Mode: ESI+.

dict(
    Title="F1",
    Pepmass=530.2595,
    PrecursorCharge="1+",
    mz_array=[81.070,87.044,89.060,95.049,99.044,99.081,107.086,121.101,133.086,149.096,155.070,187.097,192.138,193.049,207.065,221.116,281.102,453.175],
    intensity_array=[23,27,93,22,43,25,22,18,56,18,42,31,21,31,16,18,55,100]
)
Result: Composition C25H40NO11+; not identified further. (p = 0.97). RT = 8.1 min.
Assigned peaks: 81.070 = C6H9+; 87.044 = C4H7O2+; 89.060 = C4H9O2+; 95.049 = C6H7O+; 99.044 = C5H7O2+; 99.081 = C6H11O+; 107.086 = C8H11+; 121.101 = C9H13+; 133.086 = C6H13O3+; 149.096 = C10H13O+; 155.070 = C8H11O3+; 187.097 = C9H15O4+; 192.138 = C12H18NO+; 193.049 = C10H9O4+; 207.065 = C11H11O4+; 281.102 = C14H17O6+; 453.175 = C22H29O10+ (C3H11NO lost)

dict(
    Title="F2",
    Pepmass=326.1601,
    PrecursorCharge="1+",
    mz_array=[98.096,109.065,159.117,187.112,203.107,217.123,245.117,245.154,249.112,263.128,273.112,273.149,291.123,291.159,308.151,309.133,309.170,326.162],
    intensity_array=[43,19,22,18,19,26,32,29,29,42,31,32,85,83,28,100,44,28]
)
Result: Composition C16H24NO6+; not identified further. (p = 1.00). RT = 6.2 min.
Assigned peaks: 109.065 = C7H9O+; 159.117 = C12H15+; 187.112 = C13H15O+; 203.107 = C13H15O2+; 217.123 = C14H17O2+; 245.117 = C15H17O3+ (CH7NO3 lost); 249.112 = C14H17O4+ (C2H7NO2 lost); 263.128 = C15H19O4+ (CH5NO2 lost); 273.112 = C16H17O4+ (2 H2O + NH3 lost); 291.123 = C16H19O5+ (H2O + NH3 lost); 309.133 = C16H21O6+ (NH3 lost); 326.162 = precursor

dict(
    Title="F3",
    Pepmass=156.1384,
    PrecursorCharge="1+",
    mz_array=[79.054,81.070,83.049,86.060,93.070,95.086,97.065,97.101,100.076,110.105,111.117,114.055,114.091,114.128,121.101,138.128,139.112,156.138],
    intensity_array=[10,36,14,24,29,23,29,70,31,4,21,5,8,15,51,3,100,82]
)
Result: Composition C9H18NO+; not identified further. (p = 1.00). RT = 4.2 min.
Assigned peaks: 79.054 = C6H7+ (C3H11NO lost); 81.070 = C6H9+ (C3H9NO lost); 83.049 = C5H7O+ (C4H11N lost); 86.060 = C4H8NO+ (C5H10 lost); 93.070 = C7H9+ (C2H9NO lost); 95.086 = C7H11+ (C2H7NO lost); 97.065 = C6H9O+ (C3H9N lost); 97.101 = C7H13+ (C2H5NO lost); 100.076 = C5H10NO+ (C4H8 lost); 111.117 = C8H15+ (CH3NO lost); 114.091 = C6H12NO+ (C3H6 lost); 114.128 = C7H16N+ (C2H2O lost); 121.101 = C9H13+ (H2O + NH3 lost); 139.112 = C9H15O+ (NH3 lost); 156.138 = precursor

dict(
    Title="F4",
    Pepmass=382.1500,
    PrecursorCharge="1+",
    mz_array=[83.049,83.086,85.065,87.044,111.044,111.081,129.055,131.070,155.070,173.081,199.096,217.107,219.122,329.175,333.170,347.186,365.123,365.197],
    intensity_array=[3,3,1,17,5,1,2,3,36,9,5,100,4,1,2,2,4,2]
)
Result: Ion C18H24NO8+, likely [M+NH4]+ of C18H20O8; structure open. Likely class: Carboxylic acids and derivatives. (p = 0.85). RT = 8.4 min.
Assigned peaks: 87.044 = C4H7O2+; 111.044 = C6H7O2+; 155.070 = C8H11O3+; 173.081 = C8H13O4+; 199.096 = C10H15O4+; 217.107 = C10H17O5+; 219.122 = C10H19O5+
Structure candidates for C18H20O8 [M+NH4]+, most likely first: O=C1CCCCC(=O)OCCOC(=O)c2cccc(c2)C(=O)OCCO1 11%; O=C1CCCCC(=O)OCCOC(=O)c2ccccc2C(=O)OCCO1 (in silico) 8%; something else 81%

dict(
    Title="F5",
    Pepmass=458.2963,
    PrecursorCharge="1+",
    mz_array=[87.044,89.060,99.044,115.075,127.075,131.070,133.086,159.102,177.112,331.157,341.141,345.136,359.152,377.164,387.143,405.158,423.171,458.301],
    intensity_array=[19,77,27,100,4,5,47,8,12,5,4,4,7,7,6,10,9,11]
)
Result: Ion C20H44NO10+, likely [M+NH4]+ of C20H40O10; structure open. (p = 0.93). RT = 4.9 min.
Assigned peaks: 87.044 = C4H7O2+; 89.060 = C4H9O2+; 99.044 = C5H7O2+; 115.075 = C6H11O2+; 131.070 = C6H11O3+; 133.086 = C6H13O3+; 159.102 = C8H15O3+; 177.112 = C8H17O4+; 458.301 = precursor
Structure candidates for C20H40O10 [M+NH4]+, most likely first: C=COCCOCCOCCOCCOCCOCCOCCOCCOCCO (in silico) 8%; CCCOC(=O)CCOCCOCCOCCOCCOCCOCCOCCO (in silico) 5%; something else 87%

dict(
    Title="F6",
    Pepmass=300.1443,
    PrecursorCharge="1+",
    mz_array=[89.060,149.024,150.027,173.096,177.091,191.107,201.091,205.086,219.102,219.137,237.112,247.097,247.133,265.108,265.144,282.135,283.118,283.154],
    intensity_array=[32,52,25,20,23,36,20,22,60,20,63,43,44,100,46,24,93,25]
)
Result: Composition C14H22NO6+; not identified further. (p = 1.00). RT = 4.5 min.
Assigned peaks: 89.060 = C4H9O2+; 149.024 = C8H5O3+; 173.096 = C12H13O+; 177.091 = C11H13O2+; 191.107 = C12H15O2+; 201.091 = C13H13O2+ (CH9NO4 lost); 205.086 = C12H13O3+ (C2H9NO3 lost); 219.102 = C13H15O3+ (CH7NO3 lost); 237.112 = C13H17O4+ (CH5NO2 lost); 247.097 = C14H15O4+ (2 H2O + NH3 lost); 265.108 = C14H17O5+ (H2O + NH3 lost); 283.118 = C14H19O6+ (NH3 lost)

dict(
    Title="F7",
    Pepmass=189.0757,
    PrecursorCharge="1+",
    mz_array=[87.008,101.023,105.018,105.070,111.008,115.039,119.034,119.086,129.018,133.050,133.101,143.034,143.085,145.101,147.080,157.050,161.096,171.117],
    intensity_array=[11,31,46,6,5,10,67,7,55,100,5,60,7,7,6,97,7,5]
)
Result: Composition C8H13O5+; not identified further. Likely class: Keto acids and derivatives. (p = 0.98). RT = 6.0 min.
Assigned peaks: 87.008 = C3H3O3+; 101.023 = C4H5O3+ (C4H8O2 lost); 105.018 = C3H5O4+ (C5H8O lost); 111.008 = C5H3O3+ (C3H10O2 lost); 115.039 = C5H7O3+ (C3H6O2 lost); 119.034 = C4H7O4+ (C4H6O lost); 129.018 = C5H5O4+ (C3H8O lost); 133.050 = C5H9O4+ (C3H4O lost); 143.034 = C6H7O4+ (C2H6O lost); 157.050 = C7H9O4+ (CH4O lost)
Structure candidates for C8H12O5 [M+H]+, most likely first: 1-O-ethyl 5-O-methyl 3-oxopentanedioate, CCOC(=O)CC(=O)CC(=O)OC 23%; 1-O-ethyl 3-O-methyl 2-acetylpropanedioate, CCOC(=O)C(C(C)=O)C(=O)OC 10%; something else 67%

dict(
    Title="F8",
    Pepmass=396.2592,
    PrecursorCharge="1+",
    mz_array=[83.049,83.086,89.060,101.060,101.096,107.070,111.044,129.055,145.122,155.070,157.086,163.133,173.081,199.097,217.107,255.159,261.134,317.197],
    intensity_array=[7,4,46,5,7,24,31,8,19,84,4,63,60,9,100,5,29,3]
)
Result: Ion C18H38NO8+, likely [M+NH4]+ of C18H34O8; structure open. (p = 1.00). RT = 7.9 min.
Assigned peaks: 83.049 = C5H7O+; 89.060 = C4H9O2+; 101.060 = C5H9O2+; 101.096 = C6H13O+; 107.070 = C4H11O3+; 111.044 = C6H7O2+; 129.055 = C6H9O3+; 145.122 = C8H17O2+; 155.070 = C8H11O3+; 157.086 = C8H13O3+; 163.133 = C8H19O3+; 173.081 = C8H13O4+; 199.097 = C10H15O4+; 217.107 = C10H17O5+
Structure candidates for C18H34O8 [M+NH4]+, most likely first: CCCCOCCOCCOC(=O)CCCCC(=O)OCCOCCO (in silico) 19%; something else 81%

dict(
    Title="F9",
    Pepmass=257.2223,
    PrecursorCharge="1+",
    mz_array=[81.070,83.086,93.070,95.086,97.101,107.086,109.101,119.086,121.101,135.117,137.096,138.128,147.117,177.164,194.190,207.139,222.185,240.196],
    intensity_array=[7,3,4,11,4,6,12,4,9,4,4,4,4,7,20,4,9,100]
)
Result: Ion C14H29N2O2+, likely [M+H]+ of C14H28N2O2; structure open. (p = 0.78). RT = 7.0 min.
Assigned peaks: 81.070 = C6H9+; 93.070 = C7H9+; 95.086 = C7H11+; 107.086 = C8H11+; 109.101 = C8H13+; 121.101 = C9H13+; 135.117 = C10H15+; 137.096 = C9H13O+; 138.128 = C9H16N+; 177.164 = C13H21+ (CH8N2O2 lost); 194.190 = C13H24N+ (CH5NO2 lost); 222.185 = C14H24NO+ (H2O + NH3 lost); 240.196 = C14H26NO2+ (NH3 lost)
Structure candidates, most likely first: tetradecanediamide, NC(=O)CCCCCCCCCCCCC(N)=O as [M+H]+ 44%; 13-cyanotridecanoic acid, N#CCCCCCCCCCCCCC(=O)O as [M+NH4]+ 7%; something else 49%

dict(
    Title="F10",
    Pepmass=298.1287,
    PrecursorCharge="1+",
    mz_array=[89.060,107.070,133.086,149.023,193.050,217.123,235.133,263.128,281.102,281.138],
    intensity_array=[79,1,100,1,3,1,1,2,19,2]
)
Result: Ion C14H20NO6+, likely [M+NH4]+ of C14H16O6; structure open. (p = 0.74). RT = 6.2 min.
Assigned peaks: 89.060 = C4H9O2+; 133.086 = C6H13O3+; 281.102 = C14H17O6+ (NH3 lost)
Structure candidates for C14H16O6 [M+NH4]+, most likely first: O=C1OCCOCCOCCOC(=O)c2ccccc21 (in silico) 13%; O=C1OCCOCCOCCOC(=O)c2cccc1c2 8%; O=C1OCCOCCOCCOC(=O)c2ccc1cc2 4%; something else 75%

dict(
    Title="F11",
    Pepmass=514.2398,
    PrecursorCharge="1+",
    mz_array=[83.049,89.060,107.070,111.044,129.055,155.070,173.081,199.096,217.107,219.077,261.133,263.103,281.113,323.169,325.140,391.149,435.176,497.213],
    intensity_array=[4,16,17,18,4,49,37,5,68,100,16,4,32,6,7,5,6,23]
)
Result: Tentative composition C23H36N3O10+. (p = 0.53). RT = 7.4 min.
Assigned peaks: 83.049 = C5H7O+; 89.060 = C4H9O2+; 107.070 = C4H11O3+; 111.044 = C6H7O2+; 129.055 = C6H9O3+; 155.070 = C8H11O3+; 173.081 = C8H13O4+; 199.096 = C10H15O4+; 217.107 = C10H17O5+; 219.077 = C11H11N2O3+; 261.133 = C12H21O6+; 263.103 = C13H15N2O4+; 281.113 = C13H17N2O5+; 323.169 = C14H27O8+; 325.140 = C15H21N2O6+; 435.176 = C21H27N2O8+ (C2H9NO2 lost); 497.213 = C23H33N2O10+ (NH3 lost)

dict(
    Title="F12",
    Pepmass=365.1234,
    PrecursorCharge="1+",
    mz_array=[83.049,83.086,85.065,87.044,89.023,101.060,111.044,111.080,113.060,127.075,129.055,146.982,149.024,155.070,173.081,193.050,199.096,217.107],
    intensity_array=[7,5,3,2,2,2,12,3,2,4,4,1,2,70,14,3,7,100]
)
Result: Tentative composition C18H21O8+. (p = 0.85). RT = 8.3 min.
Assigned peaks: 83.049 = C5H7O+; 83.086 = C6H11+; 111.044 = C6H7O2+; 129.055 = C6H9O3+; 155.070 = C8H11O3+; 173.081 = C8H13O4+; 199.096 = C10H15O4+; 217.107 = C10H17O5+

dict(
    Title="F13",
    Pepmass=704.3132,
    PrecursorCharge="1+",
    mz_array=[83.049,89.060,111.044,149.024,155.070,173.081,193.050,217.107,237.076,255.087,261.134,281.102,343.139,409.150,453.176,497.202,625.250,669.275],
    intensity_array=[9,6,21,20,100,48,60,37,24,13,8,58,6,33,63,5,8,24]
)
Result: Ion C32H50NO16+, likely [M+NH4]+ of C32H46O16; structure open. (p = 0.94). RT = 8.2 min.
Assigned peaks: 83.049 = C5H7O+; 89.060 = C4H9O2+; 111.044 = C6H7O2+; 149.024 = C8H5O3+; 155.070 = C8H11O3+; 173.081 = C8H13O4+; 193.050 = C10H9O4+; 217.107 = C10H17O5+; 237.076 = C12H13O5+; 255.087 = C12H15O6+; 261.134 = C12H21O6+; 281.102 = C14H17O6+; 343.139 = C16H23O8+; 409.150 = C20H25O9+; 453.176 = C22H29O10+; 497.202 = C24H33O11+; 625.250 = C30H41O14+ (C2H9NO2 lost); 669.275 = C32H45O15+ (H2O + NH3 lost)

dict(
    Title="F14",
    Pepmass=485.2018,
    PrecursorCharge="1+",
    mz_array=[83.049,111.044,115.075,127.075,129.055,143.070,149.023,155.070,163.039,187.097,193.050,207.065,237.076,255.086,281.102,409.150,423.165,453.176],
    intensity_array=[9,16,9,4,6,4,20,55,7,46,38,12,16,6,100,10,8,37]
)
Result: Ion C23H33O11+, likely [M+H]+ of C23H32O11; structure open. (p = 0.90). RT = 8.1 min.
Assigned peaks: 83.049 = C5H7O+; 111.044 = C6H7O2+; 115.075 = C6H11O2+; 129.055 = C6H9O3+; 149.023 = C8H5O3+; 155.070 = C8H11O3+; 163.039 = C9H7O3+; 187.097 = C9H15O4+; 193.050 = C10H9O4+; 207.065 = C11H11O4+; 237.076 = C12H13O5+; 255.086 = C12H15O6+; 281.102 = C14H17O6+; 409.150 = C20H25O9+ (C3H8O2 lost); 423.165 = C21H27O9+ (C2H6O2 lost); 453.176 = C22H29O10+ (CH4O lost)

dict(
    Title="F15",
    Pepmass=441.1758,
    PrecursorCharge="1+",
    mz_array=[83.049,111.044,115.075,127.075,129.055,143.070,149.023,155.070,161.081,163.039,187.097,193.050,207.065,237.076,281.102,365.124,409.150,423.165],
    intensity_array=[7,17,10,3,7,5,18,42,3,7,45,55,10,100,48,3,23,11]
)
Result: Ion C21H29O10+, likely [M+H]+ of C21H28O10; structure open. (p = 0.86). RT = 8.1 min.
Assigned peaks: 83.049 = C5H7O+; 111.044 = C6H7O2+; 115.075 = C6H11O2+; 129.055 = C6H9O3+; 143.070 = C7H11O3+; 149.023 = C8H5O3+; 155.070 = C8H11O3+; 163.039 = C9H7O3+; 187.097 = C9H15O4+; 193.050 = C10H9O4+; 207.065 = C11H11O4+; 237.076 = C12H13O5+; 281.102 = C14H17O6+; 409.150 = C20H25O9+ (CH4O lost); 423.165 = C21H27O9+ (H2O lost)

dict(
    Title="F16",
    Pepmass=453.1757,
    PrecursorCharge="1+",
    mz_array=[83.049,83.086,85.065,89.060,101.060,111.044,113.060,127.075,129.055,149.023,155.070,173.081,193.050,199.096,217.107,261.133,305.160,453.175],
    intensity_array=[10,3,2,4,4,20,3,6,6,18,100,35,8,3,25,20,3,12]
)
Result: Tentative composition C22H29O10+. Likely class: Carboxylic acids and derivatives. (p = 0.85) Co-elutes with F13, which gives this ion as a fragment: possibly formed in the source. RT = 8.3 min.
Assigned peaks: 83.049 = C5H7O+; 89.060 = C4H9O2+; 101.060 = C5H9O2+; 111.044 = C6H7O2+; 127.075 = C7H11O2+; 129.055 = C6H9O3+; 149.023 = C8H5O3+; 155.070 = C8H11O3+; 173.081 = C8H13O4+; 193.050 = C10H9O4+; 217.107 = C10H17O5+; 261.133 = C12H21O6+; 453.175 = precursor

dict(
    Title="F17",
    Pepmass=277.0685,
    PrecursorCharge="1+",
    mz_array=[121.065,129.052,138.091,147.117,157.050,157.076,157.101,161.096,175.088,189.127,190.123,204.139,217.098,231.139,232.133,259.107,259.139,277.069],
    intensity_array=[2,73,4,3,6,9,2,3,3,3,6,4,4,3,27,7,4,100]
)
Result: Ion C12H14NaO6+, likely [M+Na]+ of C12H14O6; structure open. Likely class: Benzene and substituted derivatives. (p = 0.94). RT = 4.5 min.
Assigned peaks: 129.052 = C4H10NaO3+; 157.050 = C7H9O4+; 277.069 = precursor
Structure candidates for C12H14O6 [M+Na]+, most likely first: 2-[2-(2-hydroxyethoxy)ethoxycarbonyl]benzoic acid, O=C(O)c1ccccc1C(=O)OCCOCCO 27%; something else 73%

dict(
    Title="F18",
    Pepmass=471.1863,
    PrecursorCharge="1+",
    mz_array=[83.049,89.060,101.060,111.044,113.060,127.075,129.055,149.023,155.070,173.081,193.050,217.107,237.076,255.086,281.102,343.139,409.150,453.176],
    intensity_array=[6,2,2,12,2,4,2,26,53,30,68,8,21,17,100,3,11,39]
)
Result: Tentative composition C22H31O11+. (p = 0.55). RT = 6.8 min.
Assigned peaks: 83.049 = C5H7O+; 111.044 = C6H7O2+; 149.023 = C8H5O3+; 155.070 = C8H11O3+; 173.081 = C8H13O4+; 193.050 = C10H9O4+; 217.107 = C10H17O5+; 237.076 = C12H13O5+; 255.086 = C12H15O6+; 281.102 = C14H17O6+; 409.150 = C20H25O9+ (C2H6O2 lost); 453.176 = C22H29O10+ (H2O lost)

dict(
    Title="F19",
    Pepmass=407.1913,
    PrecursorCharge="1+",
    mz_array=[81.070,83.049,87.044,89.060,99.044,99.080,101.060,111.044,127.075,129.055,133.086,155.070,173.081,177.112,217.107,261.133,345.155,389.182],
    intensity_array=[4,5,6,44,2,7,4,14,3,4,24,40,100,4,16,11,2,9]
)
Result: Composition C18H31O10+; not identified further. (p = 0.97). RT = 5.9 min.
Assigned peaks: 83.049 = C5H7O+; 87.044 = C4H7O2+; 89.060 = C4H9O2+; 99.080 = C6H11O+; 101.060 = C5H9O2+; 111.044 = C6H7O2+; 129.055 = C6H9O3+; 133.086 = C6H13O3+; 155.070 = C8H11O3+; 173.081 = C8H13O4+; 177.112 = C8H17O4+; 217.107 = C10H17O5+; 261.133 = C12H21O6+

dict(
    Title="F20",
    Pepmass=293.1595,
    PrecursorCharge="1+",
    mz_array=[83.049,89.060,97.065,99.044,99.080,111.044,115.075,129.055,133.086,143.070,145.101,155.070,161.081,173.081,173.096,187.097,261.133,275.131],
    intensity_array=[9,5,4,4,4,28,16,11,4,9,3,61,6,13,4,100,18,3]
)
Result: Ion C13H25O7+, likely [M+H]+ of C13H24O7; structure open. (p = 1.00). RT = 5.2 min.
Assigned peaks: 83.049 = C5H7O+; 89.060 = C4H9O2+; 99.044 = C5H7O2+; 111.044 = C6H7O2+; 115.075 = C6H11O2+; 129.055 = C6H9O3+; 133.086 = C6H13O3+; 143.070 = C7H11O3+; 155.070 = C8H11O3+; 161.081 = C7H13O4+; 173.081 = C8H13O4+; 187.097 = C9H15O4+; 261.133 = C12H21O6+ (CH4O lost)

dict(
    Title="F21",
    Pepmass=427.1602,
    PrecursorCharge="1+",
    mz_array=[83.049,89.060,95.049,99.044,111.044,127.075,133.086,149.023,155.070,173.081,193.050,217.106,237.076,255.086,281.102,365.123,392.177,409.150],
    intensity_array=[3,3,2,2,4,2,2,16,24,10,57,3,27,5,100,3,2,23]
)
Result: Ion C20H27O10+, likely [M+H]+ of C20H26O10; structure open. (p = 0.85). RT = 6.9 min.
Assigned peaks: 111.044 = C6H7O2+; 149.023 = C8H5O3+; 155.070 = C8H11O3+; 173.081 = C8H13O4+; 193.050 = C10H9O4+; 237.076 = C12H13O5+; 255.086 = C12H15O6+; 281.102 = C14H17O6+; 409.150 = C20H25O9+ (H2O lost)

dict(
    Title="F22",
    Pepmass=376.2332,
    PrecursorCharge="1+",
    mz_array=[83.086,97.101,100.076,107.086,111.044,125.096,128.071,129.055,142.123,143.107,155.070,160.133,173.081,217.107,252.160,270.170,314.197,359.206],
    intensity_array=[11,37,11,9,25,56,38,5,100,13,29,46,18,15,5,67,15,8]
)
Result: Composition C18H34NO7+; not identified further. (p = 0.99). RT = 6.3 min.
Assigned peaks: 83.086 = C6H11+; 97.101 = C7H13+; 100.076 = C5H10NO+; 107.086 = C8H11+; 111.044 = C6H7O2+; 125.096 = C8H13O+; 128.071 = C6H10NO2+; 129.055 = C6H9O3+; 142.123 = C8H16NO+; 143.107 = C8H15O2+; 155.070 = C8H11O3+; 160.133 = C8H18NO2+; 173.081 = C8H13O4+; 217.107 = C10H17O5+; 270.170 = C14H24NO4+; 314.197 = C16H28NO5+ (C2H6O2 lost); 359.206 = C18H31O7+ (NH3 lost)

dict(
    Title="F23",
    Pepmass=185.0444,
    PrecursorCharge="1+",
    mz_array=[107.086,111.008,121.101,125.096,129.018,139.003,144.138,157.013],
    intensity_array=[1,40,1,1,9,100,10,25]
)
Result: Composition C8H9O5+; not identified further. (p = 1.00). RT = 7.0 min.
Assigned peaks: 111.008 = C5H3O3+ (C3H6O2 lost); 129.018 = C5H5O4+ (C3H4O lost); 157.013 = C6H5O5+ (C2H4 lost)
Structure candidates, most likely first: 3-ethoxycarbonylpent-2-enedioic acid, CCOC(=O)C(=CC(=O)O)CC(=O)O as [M+H-H2O]+ 25%; ethyl 2-(2,5-dioxofuran-3-yl)acetate, CCOC(=O)CC1=CC(=O)OC1=O as [M+H]+ 18%; Ethyl aconitate, CCOC(=O)C=C(CC(=O)O)C(=O)O as [M+H-H2O]+ 13%; ethyl (2E)-2-(4-hydroxy-5-oxofuran-2-ylidene)acetate, CCOC(=O)C=C1C=C(O)C(=O)O1 as [M+H]+ 4%; something else 40%

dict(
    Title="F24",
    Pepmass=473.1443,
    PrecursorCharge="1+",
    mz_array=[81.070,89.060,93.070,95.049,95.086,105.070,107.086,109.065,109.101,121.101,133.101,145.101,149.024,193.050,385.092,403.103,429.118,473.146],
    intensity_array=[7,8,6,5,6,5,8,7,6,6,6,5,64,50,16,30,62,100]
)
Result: Tentative composition C24H25O10+. (p = 0.76). RT = 7.6 min.
Assigned peaks: 81.070 = C6H9+; 89.060 = C4H9O2+; 93.070 = C7H9+; 95.049 = C6H7O+; 95.086 = C7H11+; 105.070 = C8H9+; 107.086 = C8H11+; 109.065 = C7H9O+; 109.101 = C8H13+; 121.101 = C9H13+; 133.101 = C10H13+; 145.101 = C11H13+; 149.024 = C8H5O3+; 193.050 = C10H9O4+; 385.092 = C20H17O8+ (C4H8O2 lost); 403.103 = C20H19O9+ (C4H6O lost); 429.118 = C22H21O9+ (C2H4O lost); 473.146 = precursor

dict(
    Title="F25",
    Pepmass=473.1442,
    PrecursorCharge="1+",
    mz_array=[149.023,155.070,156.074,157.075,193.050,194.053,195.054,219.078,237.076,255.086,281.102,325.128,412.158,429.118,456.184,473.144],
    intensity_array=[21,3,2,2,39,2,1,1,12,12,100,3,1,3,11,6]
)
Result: Tentative composition C24H25O10+. (p = 0.75). RT = 8.5 min.
Assigned peaks: 149.023 = C8H5O3+; 193.050 = C10H9O4+; 237.076 = C12H13O5+; 255.086 = C12H15O6+; 281.102 = C14H17O6+; 473.144 = precursor

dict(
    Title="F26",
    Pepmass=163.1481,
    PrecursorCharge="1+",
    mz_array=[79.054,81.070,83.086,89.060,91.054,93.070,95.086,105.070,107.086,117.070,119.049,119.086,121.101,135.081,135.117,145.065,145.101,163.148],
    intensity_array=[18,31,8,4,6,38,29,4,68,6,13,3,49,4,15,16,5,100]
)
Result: Composition C12H19+; not identified further. (p = 1.00). RT = 6.8 min.
Assigned peaks: 79.054 = C6H7+ (C6H12 lost); 81.070 = C6H9+ (C6H10 lost); 83.086 = C6H11+ (C6H8 lost); 91.054 = C7H7+ (C5H12 lost); 93.070 = C7H9+ (C5H10 lost); 95.086 = C7H11+ (C5H8 lost); 105.070 = C8H9+ (C4H10 lost); 107.086 = C8H11+ (C4H8 lost); 121.101 = C9H13+ (C3H6 lost); 135.117 = C10H15+ (C2H4 lost); 163.148 = precursor

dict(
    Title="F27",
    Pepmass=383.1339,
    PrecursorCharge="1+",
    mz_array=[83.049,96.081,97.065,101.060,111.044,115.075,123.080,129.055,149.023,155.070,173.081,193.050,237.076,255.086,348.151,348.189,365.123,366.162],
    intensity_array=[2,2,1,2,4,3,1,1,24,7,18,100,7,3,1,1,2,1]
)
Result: Composition C18H23O9+; not identified further. May be an in-source fragment. (p = 1.00). RT = 6.7 min.
Assigned peaks: 111.044 = C6H7O2+; 149.023 = C8H5O3+; 155.070 = C8H11O3+; 173.081 = C8H13O4+; 193.050 = C10H9O4+; 237.076 = C12H13O5+

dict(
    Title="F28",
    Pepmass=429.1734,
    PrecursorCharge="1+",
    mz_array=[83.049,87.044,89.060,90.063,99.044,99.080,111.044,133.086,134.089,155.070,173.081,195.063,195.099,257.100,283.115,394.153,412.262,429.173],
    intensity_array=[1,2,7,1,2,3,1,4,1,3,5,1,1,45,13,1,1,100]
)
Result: Ion C18H30NaO10+, likely [M+Na]+ of C18H30O10; structure open. Likely class: Carboxylic acids and derivatives. (p = 0.96). RT = 6.0 min.
Assigned peaks: 87.044 = C4H7O2+; 89.060 = C4H9O2+; 99.044 = C5H7O2+; 99.080 = C6H11O+; 133.086 = C6H13O3+; 155.070 = C8H11O3+; 173.081 = C8H13O4+; 257.100 = C10H18NaO6+; 283.115 = C12H20NaO6+; 429.173 = precursor
Structure candidates for C18H30O10 [M+Na]+, most likely first: O=C(O)CCCCC(=O)OCCOCCOCCOC(=O)CCCCC(=O)O 38%; something else 62%

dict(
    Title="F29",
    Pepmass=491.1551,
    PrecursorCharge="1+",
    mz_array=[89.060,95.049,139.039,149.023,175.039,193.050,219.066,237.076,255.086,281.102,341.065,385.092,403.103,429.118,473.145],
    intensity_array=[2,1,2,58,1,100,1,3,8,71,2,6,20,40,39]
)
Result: Composition C24H27O11+; not identified further. Likely class: Carboxylic acids and derivatives. (p = 0.99). RT = 7.5 min.
Assigned peaks: 149.023 = C8H5O3+; 193.050 = C10H9O4+; 255.086 = C12H15O6+; 281.102 = C14H17O6+; 385.092 = C20H17O8+; 403.103 = C20H19O9+ (C4H8O2 lost); 429.118 = C22H21O9+ (C2H6O2 lost); 473.145 = C24H25O10+ (H2O lost)

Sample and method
Source given for the study: environmental samples
Acquired on: Q Exactive
Study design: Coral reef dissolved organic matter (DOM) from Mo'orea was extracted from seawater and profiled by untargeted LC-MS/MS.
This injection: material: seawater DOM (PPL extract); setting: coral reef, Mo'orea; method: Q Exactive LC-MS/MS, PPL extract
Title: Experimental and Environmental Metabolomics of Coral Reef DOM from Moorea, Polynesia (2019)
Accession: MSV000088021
